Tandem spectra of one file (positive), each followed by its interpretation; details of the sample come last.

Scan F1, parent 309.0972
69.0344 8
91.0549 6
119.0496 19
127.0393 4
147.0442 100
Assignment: The ion is C15H17O7+. Collision energy 27.5.
Fragment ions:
69.0344 C4H5O+
91.0549 C7H7+
119.0496 C8H7O+
147.0442 C9H7O2+

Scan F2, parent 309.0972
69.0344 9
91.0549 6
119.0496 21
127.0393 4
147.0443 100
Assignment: The ion is C15H17O7+. Collision energy 27.5.
Fragment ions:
69.0344 C4H5O+
91.0549 C7H7+
119.0496 C8H7O+
127.0393 C6H7O3+
147.0443 C9H7O2+

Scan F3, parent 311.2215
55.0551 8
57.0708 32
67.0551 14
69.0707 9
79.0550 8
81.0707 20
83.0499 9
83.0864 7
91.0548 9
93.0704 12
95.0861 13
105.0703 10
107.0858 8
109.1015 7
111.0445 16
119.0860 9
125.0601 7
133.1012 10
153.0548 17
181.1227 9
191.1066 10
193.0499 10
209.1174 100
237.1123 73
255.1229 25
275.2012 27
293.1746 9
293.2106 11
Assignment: The ion is C18H31O4+. Collision energy 27.5.
Fragment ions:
55.0551 C4H7+
57.0708 C4H9+
67.0551 C5H7+
69.0707 C5H9+
79.0550 C6H7+
81.0707 C6H9+
83.0499 C5H7O+
83.0864 C6H11+
91.0548 C7H7+
93.0704 C7H9+
95.0861 C7H11+
105.0703 C8H9+
107.0858 C8H11+
109.1015 C8H13+
111.0445 C6H7O2+
119.0860 C9H11+
125.0601 C7H9O2+
133.1012 C10H13+
153.0548 C8H9O3+
181.1227 C11H17O2+
209.1174 C12H17O3+
275.2012 C18H27O2+ (loss of 2 H2O)
293.2106 C18H29O3+ (loss of H2O)

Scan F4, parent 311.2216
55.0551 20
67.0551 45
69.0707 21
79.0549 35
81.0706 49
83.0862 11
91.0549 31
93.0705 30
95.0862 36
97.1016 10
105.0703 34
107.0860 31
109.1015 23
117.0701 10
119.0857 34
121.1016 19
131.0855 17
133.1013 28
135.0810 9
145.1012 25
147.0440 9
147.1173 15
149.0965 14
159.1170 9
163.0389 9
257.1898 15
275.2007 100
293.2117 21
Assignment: The ion is C18H31O4+. Collision energy 27.5.
Fragment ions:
55.0551 C4H7+
67.0551 C5H7+
69.0707 C5H9+
79.0549 C6H7+
81.0706 C6H9+
83.0862 C6H11+
91.0549 C7H7+
93.0705 C7H9+
95.0862 C7H11+
97.1016 C7H13+
105.0703 C8H9+
107.0860 C8H11+
109.1015 C8H13+
117.0701 C9H9+
119.0857 C9H11+
121.1016 C9H13+
131.0855 C10H11+
133.1013 C10H13+
135.0810 C9H11O+
145.1012 C11H13+
147.0440 C9H7O2+
147.1173 C11H15+
149.0965 C10H13O+
159.1170 C12H15+
257.1898 C18H25O+ (loss of 3 H2O)
275.2007 C18H27O2+ (loss of 2 H2O)
293.2117 C18H29O3+ (loss of H2O)

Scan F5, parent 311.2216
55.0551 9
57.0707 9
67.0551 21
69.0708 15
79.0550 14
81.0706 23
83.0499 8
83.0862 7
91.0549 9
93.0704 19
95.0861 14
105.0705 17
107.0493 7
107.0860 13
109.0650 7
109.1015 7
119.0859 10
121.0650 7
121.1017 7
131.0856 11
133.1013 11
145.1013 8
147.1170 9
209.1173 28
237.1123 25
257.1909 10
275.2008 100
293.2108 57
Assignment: The ion is C18H31O4+. Collision energy 27.5.
Fragment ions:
55.0551 C4H7+
57.0707 C4H9+
67.0551 C5H7+
69.0708 C5H9+
79.0550 C6H7+
81.0706 C6H9+
83.0499 C5H7O+
83.0862 C6H11+
91.0549 C7H7+
93.0704 C7H9+
95.0861 C7H11+
105.0705 C8H9+
107.0493 C7H7O+
107.0860 C8H11+
109.0650 C7H9O+
109.1015 C8H13+
119.0859 C9H11+
121.0650 C8H9O+
121.1017 C9H13+
131.0856 C10H11+
133.1013 C10H13+
145.1013 C11H13+
147.1170 C11H15+
209.1173 C12H17O3+
257.1909 C18H25O+ (loss of 3 H2O)
275.2008 C18H27O2+ (loss of 2 H2O)
293.2108 C18H29O3+ (loss of H2O)

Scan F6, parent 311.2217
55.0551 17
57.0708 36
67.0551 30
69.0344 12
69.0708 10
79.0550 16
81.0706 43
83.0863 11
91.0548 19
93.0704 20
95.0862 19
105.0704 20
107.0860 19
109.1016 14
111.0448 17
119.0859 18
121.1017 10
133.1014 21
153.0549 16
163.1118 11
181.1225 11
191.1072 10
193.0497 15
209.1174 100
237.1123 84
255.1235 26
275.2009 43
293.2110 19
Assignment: The ion is C18H31O4+. Collision energy 27.5.
Fragment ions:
55.0551 C4H7+
57.0708 C4H9+
67.0551 C5H7+
69.0344 C4H5O+
69.0708 C5H9+
79.0550 C6H7+
81.0706 C6H9+
83.0863 C6H11+
91.0548 C7H7+
93.0704 C7H9+
95.0862 C7H11+
105.0704 C8H9+
107.0860 C8H11+
109.1016 C8H13+
111.0448 C6H7O2+
119.0859 C9H11+
121.1017 C9H13+
133.1014 C10H13+
153.0549 C8H9O3+
163.1118 C11H15O+
181.1225 C11H17O2+
209.1174 C12H17O3+
275.2009 C18H27O2+ (loss of 2 H2O)
293.2110 C18H29O3+ (loss of H2O)

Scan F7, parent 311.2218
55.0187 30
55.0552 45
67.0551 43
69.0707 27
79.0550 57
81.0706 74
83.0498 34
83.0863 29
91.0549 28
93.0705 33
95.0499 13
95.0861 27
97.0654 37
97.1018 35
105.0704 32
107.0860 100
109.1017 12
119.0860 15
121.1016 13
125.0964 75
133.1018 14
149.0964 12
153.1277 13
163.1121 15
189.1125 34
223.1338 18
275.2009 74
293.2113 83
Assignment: The ion is C18H31O4+. Collision energy 27.5.
Fragment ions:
55.0187 C3H3O+
55.0552 C4H7+
67.0551 C5H7+
69.0707 C5H9+
79.0550 C6H7+
81.0706 C6H9+
83.0498 C5H7O+
83.0863 C6H11+
91.0549 C7H7+
93.0705 C7H9+
95.0499 C6H7O+
95.0861 C7H11+
97.0654 C6H9O+
97.1018 C7H13+
105.0704 C8H9+
107.0860 C8H11+
109.1017 C8H13+
119.0860 C9H11+
121.1016 C9H13+
125.0964 C8H13O+
133.1018 C10H13+
149.0964 C10H13O+
153.1277 C10H17O+
163.1121 C11H15O+
189.1125 C9H17O4+
223.1338 C13H19O3+ (loss of C5H12O)
275.2009 C18H27O2+ (loss of 2 H2O)
293.2113 C18H29O3+ (loss of H2O)

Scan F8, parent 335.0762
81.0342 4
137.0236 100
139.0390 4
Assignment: C16H15O8+; most likely C16H14O8 as [M+H]+. No structure assigned. Collision energy 27.5.
Candidates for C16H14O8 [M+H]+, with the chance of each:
jaboticabin, COC(=O)Cc1c(O)cc(O)cc1OC(=O)c1ccc(O)c(O)c1 (0.19)
something else (0.81)
Fragment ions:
81.0342 C5H5O+
137.0236 C7H5O3+
139.0390 C7H7O3+

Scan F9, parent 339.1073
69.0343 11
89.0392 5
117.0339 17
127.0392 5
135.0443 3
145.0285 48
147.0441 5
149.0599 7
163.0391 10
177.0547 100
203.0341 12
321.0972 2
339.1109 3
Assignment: The ion is C16H19O8+. Likely class: Cinnamic acids and derivatives. Collision energy 27.5.
Fragment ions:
69.0343 C4H5O+
89.0392 C7H5+
117.0339 C8H5O+
127.0392 C6H7O3+
145.0285 C9H5O2+
147.0441 C9H7O2+
149.0599 C9H9O2+
163.0391 C9H7O3+
177.0547 C10H9O3+
203.0341 C11H7O4+
339.1109 C16H19O8+ (precursor)

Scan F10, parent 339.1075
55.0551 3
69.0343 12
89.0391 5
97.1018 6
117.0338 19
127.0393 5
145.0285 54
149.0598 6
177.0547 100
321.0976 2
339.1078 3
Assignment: The ion is C16H19O8+. Likely class: Cinnamic acids and derivatives. Collision energy 27.5.
Fragment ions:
69.0343 C4H5O+
89.0391 C7H5+
97.1018 C7H13+
117.0338 C8H5O+
127.0393 C6H7O3+
145.0285 C9H5O2+
149.0598 C9H9O2+
177.0547 C10H9O3+
339.1078 C16H19O8+ (precursor)

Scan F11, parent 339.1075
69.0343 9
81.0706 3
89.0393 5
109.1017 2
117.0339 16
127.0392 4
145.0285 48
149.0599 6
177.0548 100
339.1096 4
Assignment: The ion is C16H19O8+. Likely class: Cinnamic acids and derivatives. Collision energy 27.5.
Fragment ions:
69.0343 C4H5O+
89.0393 C7H5+
117.0339 C8H5O+
127.0392 C6H7O3+
145.0285 C9H5O2+
149.0599 C9H9O2+
177.0548 C10H9O3+
339.1096 C16H19O8+ (precursor)

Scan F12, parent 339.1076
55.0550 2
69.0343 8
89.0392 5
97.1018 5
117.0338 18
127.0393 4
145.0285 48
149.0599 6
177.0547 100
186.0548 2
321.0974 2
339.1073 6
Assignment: The ion is C16H19O8+. Collision energy 27.5.
Fragment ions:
69.0343 C4H5O+
89.0392 C7H5+
97.1018 C7H13+
117.0338 C8H5O+
127.0393 C6H7O3+
145.0285 C9H5O2+
149.0599 C9H9O2+
177.0547 C10H9O3+
339.1073 C16H19O8+ (precursor)

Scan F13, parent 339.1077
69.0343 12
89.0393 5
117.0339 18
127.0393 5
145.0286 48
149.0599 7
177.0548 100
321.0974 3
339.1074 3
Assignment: The ion is C16H19O8+. Likely class: Cinnamic acids and derivatives. Collision energy 27.5.
Fragment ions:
69.0343 C4H5O+
89.0393 C7H5+
117.0339 C8H5O+
127.0393 C6H7O3+
145.0286 C9H5O2+
149.0599 C9H9O2+
177.0548 C10H9O3+
339.1074 C16H19O8+ (precursor)

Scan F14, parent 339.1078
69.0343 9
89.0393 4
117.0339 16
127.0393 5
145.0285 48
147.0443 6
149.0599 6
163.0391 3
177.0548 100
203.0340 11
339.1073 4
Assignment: The ion is C16H19O8+. Collision energy 27.5.
Fragment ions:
69.0343 C4H5O+
89.0393 C7H5+
117.0339 C8H5O+
127.0393 C6H7O3+
145.0285 C9H5O2+
147.0443 C9H7O2+
149.0599 C9H9O2+
177.0548 C10H9O3+
203.0340 C11H7O4+
339.1073 C16H19O8+ (precursor)

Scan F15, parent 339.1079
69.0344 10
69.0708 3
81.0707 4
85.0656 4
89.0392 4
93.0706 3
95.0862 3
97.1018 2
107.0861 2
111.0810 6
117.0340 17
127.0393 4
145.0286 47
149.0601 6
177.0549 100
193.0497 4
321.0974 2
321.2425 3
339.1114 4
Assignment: The ion is C16H19O8+. Collision energy 27.5.
Fragment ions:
69.0344 C4H5O+
89.0392 C7H5+
111.0810 C7H11O+
117.0340 C8H5O+
127.0393 C6H7O3+
145.0286 C9H5O2+
149.0601 C9H9O2+
177.0549 C10H9O3+
339.1114 C16H19O8+ (precursor)

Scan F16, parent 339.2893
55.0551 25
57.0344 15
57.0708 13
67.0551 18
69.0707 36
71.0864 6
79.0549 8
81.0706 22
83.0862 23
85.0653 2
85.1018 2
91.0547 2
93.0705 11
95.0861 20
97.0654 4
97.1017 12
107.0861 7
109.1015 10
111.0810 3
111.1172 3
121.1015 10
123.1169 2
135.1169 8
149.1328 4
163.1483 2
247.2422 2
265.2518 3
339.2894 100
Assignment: C21H39O3+; most likely C21H40O4 as [M+H-H2O]+. No structure assigned. Likely class: Glycerolipids. Collision energy 27.5.
Fragment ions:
55.0551 C4H7+
57.0344 C3H5O+
57.0708 C4H9+
67.0551 C5H7+
69.0707 C5H9+
71.0864 C5H11+
79.0549 C6H7+
81.0706 C6H9+
83.0862 C6H11+
85.0653 C5H9O+
85.1018 C6H13+
91.0547 C7H7+
93.0705 C7H9+
95.0861 C7H11+
97.0654 C6H9O+
97.1017 C7H13+
107.0861 C8H11+
109.1015 C8H13+
111.0810 C7H11O+
111.1172 C8H15+
121.1015 C9H13+
123.1169 C9H15+
135.1169 C10H15+
149.1328 C11H17+
163.1483 C12H19+
247.2422 C18H31+ (loss of C3H8O3)
339.2894 C21H39O3+ (precursor)

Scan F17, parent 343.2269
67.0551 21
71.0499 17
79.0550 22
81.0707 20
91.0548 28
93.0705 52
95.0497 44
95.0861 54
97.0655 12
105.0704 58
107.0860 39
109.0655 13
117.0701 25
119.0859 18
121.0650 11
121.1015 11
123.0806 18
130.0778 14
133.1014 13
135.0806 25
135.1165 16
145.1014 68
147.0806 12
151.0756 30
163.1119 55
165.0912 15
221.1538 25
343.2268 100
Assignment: The ion is C22H31O3+. Collision energy 27.5.
Fragment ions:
67.0551 C5H7+
71.0499 C4H7O+
79.0550 C6H7+
81.0707 C6H9+
91.0548 C7H7+
93.0705 C7H9+
95.0497 C6H7O+
95.0861 C7H11+
97.0655 C6H9O+
105.0704 C8H9+
107.0860 C8H11+
109.0655 C7H9O+
117.0701 C9H9+
119.0859 C9H11+
121.0650 C8H9O+
121.1015 C9H13+
123.0806 C8H11O+
130.0778 C10H10+•
133.1014 C10H13+
135.0806 C9H11O+
135.1165 C10H15+
145.1014 C11H13+
147.0806 C10H11O+
151.0756 C9H11O2+
163.1119 C11H15O+
165.0912 C10H13O2+
221.1538 C14H21O2+
343.2268 C22H31O3+ (precursor)

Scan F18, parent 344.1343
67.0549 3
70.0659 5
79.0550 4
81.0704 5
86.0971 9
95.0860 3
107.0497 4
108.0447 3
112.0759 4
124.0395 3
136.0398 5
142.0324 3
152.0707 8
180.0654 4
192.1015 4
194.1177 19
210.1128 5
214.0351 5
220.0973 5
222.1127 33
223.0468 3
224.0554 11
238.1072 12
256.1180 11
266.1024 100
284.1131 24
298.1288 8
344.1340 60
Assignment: The ion is C15H22NO8+. Collision energy 27.5.
Fragment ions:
70.0659 C4H8N+
81.0704 C6H9+
86.0971 C5H12N+
136.0398 C7H6NO2+
152.0707 C8H10NO2+
180.0654 C9H10NO3+
194.1177 C11H16NO2+
210.1128 C11H16NO3+
214.0351 C8H8NO6+
220.0973 C12H14NO3+
222.1127 C12H16NO3+
224.0554 C10H10NO5+
238.1072 C12H16NO4+
256.1180 C12H18NO5+ (loss of C3H4O3)
266.1024 C13H16NO5+ (loss of C2H6O3)
284.1131 C13H18NO6+ (loss of C2H4O2)
298.1288 C14H20NO6+ (loss of CH2O2)
344.1340 C15H22NO8+ (precursor)

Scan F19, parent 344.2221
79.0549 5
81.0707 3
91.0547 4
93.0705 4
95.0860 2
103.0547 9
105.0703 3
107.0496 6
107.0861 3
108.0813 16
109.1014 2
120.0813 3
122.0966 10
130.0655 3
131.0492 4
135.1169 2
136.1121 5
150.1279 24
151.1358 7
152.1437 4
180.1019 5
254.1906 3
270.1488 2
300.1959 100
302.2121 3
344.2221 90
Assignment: The ion is C21H30NO3+. Collision energy 27.5.
Fragment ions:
79.0549 C6H7+
91.0547 C7H7+
93.0705 C7H9+
103.0547 C8H7+
107.0496 C7H7O+
108.0813 C7H10N+
122.0966 C8H12N+
131.0492 C9H7O+
136.1121 C9H14N+
150.1279 C10H16N+
180.1019 C10H14NO2+
300.1959 C19H26NO2+ (loss of C2H4O)
344.2221 C21H30NO3+ (precursor)

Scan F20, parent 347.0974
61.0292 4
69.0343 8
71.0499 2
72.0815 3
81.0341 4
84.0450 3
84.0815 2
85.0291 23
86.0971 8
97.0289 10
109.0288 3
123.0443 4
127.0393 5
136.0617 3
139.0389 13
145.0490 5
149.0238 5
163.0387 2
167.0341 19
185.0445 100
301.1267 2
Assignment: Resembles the [M+H]+ spectrum of 2-methyl-3-[(2S,3R,4S,5S,6R)-3,4,5-trihydroxy-6-(hydroxymethyl)oxan-2-yl]oxypyran-4-one (Cc1occc(=O)c1OC1OC(CO)C(O)C(O)C1O, m/z 289.0918); the precursor differs by +C2H2O2. Likely C14H18O10, observed as [M+H]+. The scaffold is a hypothesis. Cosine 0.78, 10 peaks. Collision energy 27.5.
Fragment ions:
61.0292 C2H5O2+
69.0343 C4H5O+
81.0341 C5H5O+
85.0291 C4H5O2+
97.0289 C5H5O2+
109.0288 C6H5O2+
127.0393 C6H7O3+
139.0389 C7H7O3+
145.0490 C6H9O4+
167.0341 C8H7O4+
185.0445 C8H9O5+

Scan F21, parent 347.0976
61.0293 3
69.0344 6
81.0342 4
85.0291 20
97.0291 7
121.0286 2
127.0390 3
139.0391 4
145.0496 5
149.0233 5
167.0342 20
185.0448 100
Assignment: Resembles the [M+H]+ spectrum of 2-methyl-3-[(2S,3R,4S,5S,6R)-3,4,5-trihydroxy-6-(hydroxymethyl)oxan-2-yl]oxypyran-4-one (Cc1occc(=O)c1OC1OC(CO)C(O)C(O)C1O, m/z 289.0918); the precursor differs by +C2H2O2. So [M+H]+ of C14H18O10. The formula is firmer than the structure. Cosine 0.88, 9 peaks. Collision energy 27.5.
Fragment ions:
61.0293 C2H5O2+
69.0344 C4H5O+
81.0342 C5H5O+
85.0291 C4H5O2+
97.0291 C5H5O2+
127.0390 C6H7O3+
139.0391 C7H7O3+
145.0496 C6H9O4+
167.0342 C8H7O4+
185.0448 C8H9O5+

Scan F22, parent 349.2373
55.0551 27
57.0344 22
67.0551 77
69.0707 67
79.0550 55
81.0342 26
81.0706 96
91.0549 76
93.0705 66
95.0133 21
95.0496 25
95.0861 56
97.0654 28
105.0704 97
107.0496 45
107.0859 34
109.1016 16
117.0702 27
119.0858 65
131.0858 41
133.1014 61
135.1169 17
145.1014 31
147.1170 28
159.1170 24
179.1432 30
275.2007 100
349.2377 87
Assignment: The ion is C21H33O4+. Collision energy 27.5.
Candidates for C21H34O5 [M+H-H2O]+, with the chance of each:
CCC=CCC1C(=O)C=CC1CCCCCCCC(=O)OCC(O)CO (0.38)
something else (0.62)
Fragment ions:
55.0551 C4H7+
57.0344 C3H5O+
67.0551 C5H7+
69.0707 C5H9+
79.0550 C6H7+
81.0342 C5H5O+
81.0706 C6H9+
91.0549 C7H7+
93.0705 C7H9+
95.0133 C5H3O2+
95.0496 C6H7O+
95.0861 C7H11+
97.0654 C6H9O+
105.0704 C8H9+
107.0496 C7H7O+
107.0859 C8H11+
109.1016 C8H13+
117.0702 C9H9+
119.0858 C9H11+
131.0858 C10H11+
133.1014 C10H13+
135.1169 C10H15+
145.1014 C11H13+
147.1170 C11H15+
159.1170 C12H15+
179.1432 C12H19O+
275.2007 C18H27O2+ (loss of C3H6O2)
349.2377 C21H33O4+ (precursor)

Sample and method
Study organism: Pleuropterus multiflorus
Instrument: Q Exactive
Title: Reference metabolome of Pleuropterus multiflorus, several tissues, redundant spectra removed
